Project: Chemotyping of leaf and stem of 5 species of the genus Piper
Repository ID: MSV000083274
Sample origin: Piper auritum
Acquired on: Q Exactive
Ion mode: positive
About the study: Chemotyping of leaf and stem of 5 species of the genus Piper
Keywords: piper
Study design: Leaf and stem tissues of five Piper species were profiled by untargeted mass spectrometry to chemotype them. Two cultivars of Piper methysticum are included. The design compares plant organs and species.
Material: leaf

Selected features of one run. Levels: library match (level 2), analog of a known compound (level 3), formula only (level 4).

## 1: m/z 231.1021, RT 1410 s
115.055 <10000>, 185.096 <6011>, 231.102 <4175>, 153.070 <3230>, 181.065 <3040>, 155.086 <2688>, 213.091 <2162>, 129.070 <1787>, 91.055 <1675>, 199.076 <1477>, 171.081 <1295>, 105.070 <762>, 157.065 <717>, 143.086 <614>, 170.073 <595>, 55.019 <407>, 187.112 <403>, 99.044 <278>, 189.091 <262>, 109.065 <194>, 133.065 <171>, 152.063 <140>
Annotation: Putatively Kawain (C14H14O3, [M+H]+): COC1=CC(=O)OC(C=Cc2ccccc2)C1. Belongs to Phenylpropanoids and polyketides > Kavalactones.
Peak assignments: m/z 231.102 C14H15O3+ precursor; m/z 213.091 C14H13O2+ loss of H2O; m/z 199.076 C13H11O2+ loss of CH4O; m/z 189.091 C12H13O2+ loss of C2H2O; m/z 187.112 C13H15O+ loss of CO2; m/z 185.096 C13H13O+ loss of CH2O2; m/z 181.065 C13H9O+ loss of CH6O2; m/z 171.081 C12H11O+ loss of C2H4O2; m/z 157.065 C11H9O+ loss of C3H6O2; m/z 155.086 C12H11+ loss of C2H4O3; m/z 153.070 C12H9+ loss of C2H6O3; m/z 143.086 C11H11+ loss of C3H4O3; m/z 133.065 C9H9O+ loss of C5H6O2; m/z 129.070 C10H9+; m/z 115.055 C9H7+; m/z 109.065 C7H9O+; m/z 99.044 C5H7O2+; m/z 91.055 C7H7+ benzyl/tropylium; m/z 55.019 C3H3O+

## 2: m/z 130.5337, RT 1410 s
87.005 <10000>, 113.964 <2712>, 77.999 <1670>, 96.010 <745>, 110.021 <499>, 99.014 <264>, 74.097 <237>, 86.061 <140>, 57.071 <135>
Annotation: Unknown.

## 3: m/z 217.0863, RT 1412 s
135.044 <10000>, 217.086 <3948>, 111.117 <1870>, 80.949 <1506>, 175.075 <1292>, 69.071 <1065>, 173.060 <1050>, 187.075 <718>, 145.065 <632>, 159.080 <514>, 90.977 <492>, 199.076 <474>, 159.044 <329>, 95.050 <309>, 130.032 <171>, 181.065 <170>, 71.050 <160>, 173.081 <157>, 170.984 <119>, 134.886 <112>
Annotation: Composition C13H13O3+; not identified further. Likely class: Benzodioxoles. Estimated probability 0.99.
Peak assignments: m/z 217.086 C13H13O3+ precursor; m/z 199.076 C13H11O2+ loss of H2O; m/z 187.075 C12H11O2+ loss of CH2O; m/z 175.075 C11H11O2+ loss of C2H2O; m/z 173.060 C11H9O2+ loss of C2H4O; m/z 159.080 C11H11O+ loss of C2H2O2; m/z 145.065 C10H9O+ loss of C3H4O2; m/z 135.044 C8H7O2+ loss of C5H6O; m/z 69.071 C5H9+
Structure candidates for C13H12O3 [M+H]+, most likely first: 6-(3,4-Methylenedioxyphenyl)-3,5-hexadien-2-one, CC(=O)C=CC=Cc1ccc2c(c1)OCO2 0.23; none of these 0.77
